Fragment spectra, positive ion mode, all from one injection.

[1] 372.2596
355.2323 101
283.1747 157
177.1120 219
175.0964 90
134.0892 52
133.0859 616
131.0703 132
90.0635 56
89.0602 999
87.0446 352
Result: Ion C16H38NO8+, likely [M+NH4]+ of C16H34O8; structure open. Class: Organooxygen compounds. Confidence 0.92. RT 2.3 min.
Peaks:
87.0446 = C4H7O2+
89.0602 = C4H9O2+
131.0703 = C6H11O3+
175.0964 = C8H15O4+
283.1747 = C12H27O7+ loss of C4H11NO
355.2323 = C16H35O8+ loss of NH3

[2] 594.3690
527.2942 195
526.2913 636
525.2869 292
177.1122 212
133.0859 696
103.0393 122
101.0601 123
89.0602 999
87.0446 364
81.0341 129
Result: Ion C25H56NO14+, likely [M+NH4]+ of C25H52O14; structure open. Confidence 0.95. RT 2.3 min.
Peaks:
81.0341 = C5H5O+
87.0446 = C4H7O2+
89.0602 = C4H9O2+
101.0601 = C5H9O2+
103.0393 = C4H7O3+
Possible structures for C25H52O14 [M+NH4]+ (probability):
OCCOCCOCCOCCOCCOCCOCC(O)COCCOCCOCCOCCOCCO (in silico): 8%
COC(O)COCCOCCOCCOCCOCCOCCOCCOCCOCCOCCOCCO: 7%
OCCOCCOCCOCCOCCOCCOCCOCCOCCOCCOCCOCC(O)CO (in silico): 4%
other: 81%

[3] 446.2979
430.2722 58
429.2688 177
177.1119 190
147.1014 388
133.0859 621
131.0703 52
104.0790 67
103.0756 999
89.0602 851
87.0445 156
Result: Ion C19H44NO10+, likely [M+NH4]+ of C19H40O10; structure open. Class: Organooxygen compounds. Confidence 0.99. RT 2.4 min.
Peaks:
87.0445 = C4H7O2+
89.0602 = C4H9O2+
103.0756 = C5H11O2+
131.0703 = C6H11O3+
147.1014 = C7H15O3+
429.2688 = C19H41O10+ loss of NH3
Possible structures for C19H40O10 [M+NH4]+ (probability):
nonaethylene glycol monomethyl ether, COCCOCCOCCOCCOCCOCCOCCOCCOCCO: 50%
other: 50%

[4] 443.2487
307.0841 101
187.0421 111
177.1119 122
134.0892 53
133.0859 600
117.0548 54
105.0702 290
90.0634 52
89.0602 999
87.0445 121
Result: Ion C19H39O11+, likely [M+H]+ of C19H38O11; structure open. Class: Carboxylic acids and derivatives. Confidence 0.96. RT 2.4 min.
Peaks:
87.0445 = C4H7O2+
89.0602 = C4H9O2+
105.0702 = C8H9+
117.0548 = C5H9O3+
Possible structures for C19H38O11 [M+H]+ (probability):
O=C(O)CCOCCOCCOCCOCCOCCOCCOCCOCCO: 17%
O=COCCOCCOCCOCCOCCOCCOCCOCCOCCO (in silico): 14%
COC(=O)COCCOCCOCCOCCOCCOCCOCCOCCO: 3%
other: 66%

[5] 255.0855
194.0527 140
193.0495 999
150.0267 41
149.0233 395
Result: Ion C12H15O6+, likely [M+H]+ of C12H14O6; structure open. Class: Benzene and substituted derivatives. Confidence 0.99. RT 2.4 min.
Peaks:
149.0233 = C8H5O3+
193.0495 = C10H9O4+ loss of C2H6O2
Possible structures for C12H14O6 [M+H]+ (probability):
Bis(2-Hydroxyethyl) terephthalate, O=C(OCCO)c1ccc(C(=O)OCCO)cc1: 31%
bis(2-hydroxyethyl) benzene-1,2-dicarboxylate, O=C(OCCO)c1ccccc1C(=O)OCCO: 16%
other: 53%

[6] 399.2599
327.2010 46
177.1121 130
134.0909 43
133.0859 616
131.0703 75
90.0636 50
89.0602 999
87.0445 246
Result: Ion C18H39O9+, likely [M+H]+ of C18H38O9; structure open. Class: Organooxygen compounds. Confidence 0.96. RT 2.5 min.
Peaks:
87.0445 = C4H7O2+
89.0602 = C4H9O2+
131.0703 = C6H11O3+
327.2010 = C14H31O8+ loss of C4H8O

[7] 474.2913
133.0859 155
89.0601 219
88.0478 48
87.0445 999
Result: Ion C20H44NO11+, likely [M+NH4]+ of C20H40O11; structure open. Class: Organooxygen compounds. Confidence 1.00. RT 2.5 min.
Peaks:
87.0445 = C4H7O2+
89.0601 = C4H9O2+
Possible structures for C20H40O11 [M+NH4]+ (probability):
CC(=O)OCCOCCOCCOCCOCCOCCOCCOCCOCCO (in silico): 23%
other: 77%

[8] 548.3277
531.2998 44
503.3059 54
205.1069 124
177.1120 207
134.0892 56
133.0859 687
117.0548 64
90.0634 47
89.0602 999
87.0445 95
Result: Ion C23H50NO13+, likely [M+NH4]+ of C23H46O13; structure open. Class: Carboxylic acids and derivatives. Confidence 0.99. RT 2.6 min.
Peaks:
87.0445 = C4H7O2+
89.0602 = C4H9O2+
117.0548 = C5H9O3+
205.1069 = C9H17O5+
503.3059 = C22H47O12+ loss of CH3NO
531.2998 = C23H47O13+ loss of NH3
Possible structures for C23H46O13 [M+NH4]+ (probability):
O=C(O)CCOCCOCCOCCOCCOCCOCCOCCOCCOCCOCCO: 20%
COC(=O)COCCOCCOCCOCCOCCOCCOCCOCCOCCOCCO: 12%
O=COCCOCCOCCOCCOCCOCCOCCOCCOCCOCCOCCO (in silico): 11%
other: 57%

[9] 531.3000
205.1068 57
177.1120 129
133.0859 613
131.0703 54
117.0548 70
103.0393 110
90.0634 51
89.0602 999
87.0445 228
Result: The ion is C23H47O13+. Confidence 0.99. RT 2.6 min.
Peaks:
87.0445 = C4H7O2+
89.0602 = C4H9O2+
103.0393 = C4H7O3+
117.0548 = C5H9O3+
131.0703 = C6H11O3+
205.1068 = C9H17O5+

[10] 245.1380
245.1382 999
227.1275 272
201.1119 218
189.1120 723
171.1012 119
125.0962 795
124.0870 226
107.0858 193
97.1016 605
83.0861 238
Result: The ion is C12H21O5+. Confidence 0.99. RT 2.6 min.
Peaks:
83.0861 = C6H11+
97.1016 = C7H13+
107.0858 = C8H11+
125.0962 = C8H13O+
171.1012 = C9H15O3+ loss of C3H6O2
189.1120 = C9H17O4+ loss of C3H4O
201.1119 = C10H17O4+ loss of C2H4O
227.1275 = C12H19O4+ loss of H2O
245.1382 = C12H21O5+ (precursor)

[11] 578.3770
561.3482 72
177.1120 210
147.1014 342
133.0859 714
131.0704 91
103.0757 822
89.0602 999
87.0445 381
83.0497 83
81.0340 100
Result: Ion C25H56NO13+, likely [M+NH4]+ of C25H52O13; structure open. Class: Organooxygen compounds. Confidence 1.00. RT 2.6 min.
Peaks:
81.0340 = C5H5O+
83.0497 = C5H7O+
87.0445 = C4H7O2+
89.0602 = C4H9O2+
103.0757 = C5H11O2+
131.0704 = C6H11O3+
147.1014 = C7H15O3+
561.3482 = C25H53O13+ loss of NH3
Possible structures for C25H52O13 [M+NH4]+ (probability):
COCCOCCOCCOCCOCCOCCOCCOCCOCCOCCOCCOCCO: 30%
OCCOCCOCCOCCOCCOCCCOCCOCCOCCOCCOCCOCCO (in silico): 3%
other: 67%

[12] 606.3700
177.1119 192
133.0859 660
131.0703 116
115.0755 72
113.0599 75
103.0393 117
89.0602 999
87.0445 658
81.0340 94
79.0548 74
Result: Ion C26H56NO14+, likely [M+NH4]+ of C26H52O14; structure open. Confidence 0.93. RT 2.7 min.
Peaks:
79.0548 = C6H7+
81.0340 = C5H5O+
87.0445 = C4H7O2+
89.0602 = C4H9O2+
103.0393 = C4H7O3+
113.0599 = C6H9O2+
115.0755 = C6H11O2+
131.0703 = C6H11O3+
Possible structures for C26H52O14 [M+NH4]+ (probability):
CCOC(=O)COCCOCCOCCOCCOCCOCCOCCOCCOCCOCCOCCO (in silico): 11%
COC(=O)CCOCCOCCOCCOCCOCCOCCOCCOCCOCCOCCOCCO: 6%
other: 83%

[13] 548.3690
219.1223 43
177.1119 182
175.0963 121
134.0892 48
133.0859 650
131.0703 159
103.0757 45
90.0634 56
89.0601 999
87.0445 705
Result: Ion C24H54NO12+, likely [M+NH4]+ of C24H50O12; structure open. Class: Organooxygen compounds. Confidence 0.92. RT 2.7 min.
Peaks:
87.0445 = C4H7O2+
89.0601 = C4H9O2+
103.0757 = C5H11O2+
131.0703 = C6H11O3+
175.0963 = C8H15O4+
219.1223 = C10H19O5+
Possible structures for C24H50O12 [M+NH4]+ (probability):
CCOCCOCCOCCOCCOCCOCCOCCOCCOCCOCCOCCO (in silico): 13%
other: 87%

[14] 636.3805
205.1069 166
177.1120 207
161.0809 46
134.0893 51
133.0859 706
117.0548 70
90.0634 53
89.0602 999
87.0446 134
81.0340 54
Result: Ion C27H58NO15+, likely [M+NH4]+ of C27H54O15; structure open. Class: Carboxylic acids and derivatives. Confidence 0.97. RT 2.7 min.
Peaks:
81.0340 = C5H5O+
87.0446 = C4H7O2+
89.0602 = C4H9O2+
117.0548 = C5H9O3+
161.0809 = C7H13O4+
205.1069 = C9H17O5+
Possible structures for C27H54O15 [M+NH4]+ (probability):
O=C(O)CCOCCOCCOCCOCCOCCOCCOCCOCCOCCOCCOCCOCCO: 18%
COC(=O)COCCOCCOCCOCCOCCOCCOCCOCCOCCOCCOCCOCCO: 13%
O=COCCOCCOCCOCCOCCOCCOCCOCCOCCOCCOCCOCCOCCO (in silico): 5%
other: 64%

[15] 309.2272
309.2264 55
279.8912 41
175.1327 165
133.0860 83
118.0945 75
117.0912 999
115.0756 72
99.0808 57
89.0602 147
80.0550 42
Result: Ion C15H33O6+, likely [M+H]+ of C15H32O6; structure open. Confidence 0.99. RT 2.8 min.
Peaks:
89.0602 = C4H9O2+
99.0808 = C6H11O+
115.0756 = C6H11O2+
117.0912 = C6H13O2+
175.1327 = C9H19O3+
309.2264 = C15H33O6+ (precursor)
Possible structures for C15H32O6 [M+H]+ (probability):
OCCCOCCCOCCCOCCCOCCCO: 9%
PPG (5), CC(O)COC(C)COC(C)COC(C)COC(C)CO: 4%
other: 87%

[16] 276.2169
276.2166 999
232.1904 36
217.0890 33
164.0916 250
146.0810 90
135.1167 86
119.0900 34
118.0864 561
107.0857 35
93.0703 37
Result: Ion C14H30NO4+, likely [M]+ of C14H30NO4; structure open. Confidence 0.90. RT 2.9 min.
Peaks:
93.0703 = C7H9+
107.0857 = C8H11+
118.0864 = C5H12NO2+
135.1167 = C10H15+
146.0810 = C6H12NO3+
164.0916 = C6H14NO4+
232.1904 = C12H26NO3+ loss of C2H4O
276.2166 = C14H30NO4+ (precursor)
Possible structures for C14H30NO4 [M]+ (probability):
CCCCCCCC[N+](CCO)(CCO)CC(=O)O (in silico): 22%
other: 78%

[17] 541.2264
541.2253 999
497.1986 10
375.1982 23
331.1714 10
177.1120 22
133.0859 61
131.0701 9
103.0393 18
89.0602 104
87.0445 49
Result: Ion C24H38NaO12+, likely [M+Na]+ of C24H38O12; structure open. Class: Benzene and substituted derivatives. This ion alone may not settle the call. Confidence 0.92. RT 3.1 min.
Peaks:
87.0445 = C4H7O2+
89.0602 = C4H9O2+
103.0393 = C4H7O3+
131.0701 = C6H11O3+
331.1714 = C14H28NaO7+
375.1982 = C16H32NaO8+
497.1986 = C22H34NaO11+ loss of C2H4O
541.2253 = C24H38NaO12+ (precursor)

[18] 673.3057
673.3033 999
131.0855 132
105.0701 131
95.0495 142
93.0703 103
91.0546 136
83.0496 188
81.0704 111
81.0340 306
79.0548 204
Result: Ion C30H50NaO15+, likely [M+Na]+ of C30H50O15; structure open. Class: Benzene and substituted derivatives. This ion alone may not settle the call. Confidence 0.90. RT 3.2 min.
Peaks:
79.0548 = C6H7+
81.0340 = C5H5O+
81.0704 = C6H9+
83.0496 = C5H7O+
91.0546 = C7H7+
93.0703 = C7H9+
95.0495 = C6H7O+
105.0701 = C8H9+
131.0855 = C10H11+
673.3033 = C30H50NaO15+ (precursor)

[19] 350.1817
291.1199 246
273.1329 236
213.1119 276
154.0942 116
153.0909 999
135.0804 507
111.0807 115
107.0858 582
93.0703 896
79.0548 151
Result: Ion C15H28NO8+, likely [M+NH4]+ of C15H24O8; structure open. Confidence 0.99. RT 3.5 min.
Peaks:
79.0548 = C6H7+
93.0703 = C7H9+
107.0858 = C8H11+
111.0807 = C7H11O+
135.0804 = C9H11O+
153.0909 = C9H13O2+
213.1119 = C11H17O4+
273.1329 = C13H21O6+ loss of C2H7NO2

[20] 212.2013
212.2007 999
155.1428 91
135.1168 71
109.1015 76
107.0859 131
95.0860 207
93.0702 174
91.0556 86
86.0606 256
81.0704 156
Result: The ion is C13H26NO+. Confidence 0.91. RT 3.6 min.
Peaks:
81.0704 = C6H9+
86.0606 = C4H8NO+
93.0702 = C7H9+
95.0860 = C7H11+
107.0859 = C8H11+
109.1015 = C8H13+
135.1168 = C10H15+ loss of C3H11NO
155.1428 = C10H19O+ loss of C3H7N
212.2007 = C13H26NO+ (precursor)

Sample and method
Organism or sample type: Homo sapiens
Mass spectrometer: Q Exactive
Preparation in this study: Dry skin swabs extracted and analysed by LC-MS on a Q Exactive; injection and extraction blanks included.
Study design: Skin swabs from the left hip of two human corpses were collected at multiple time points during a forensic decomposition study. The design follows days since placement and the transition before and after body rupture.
Clinical group: pre rupture
Material: skin swab, left hip (dry swab)
Time: 2 days since placement
Project: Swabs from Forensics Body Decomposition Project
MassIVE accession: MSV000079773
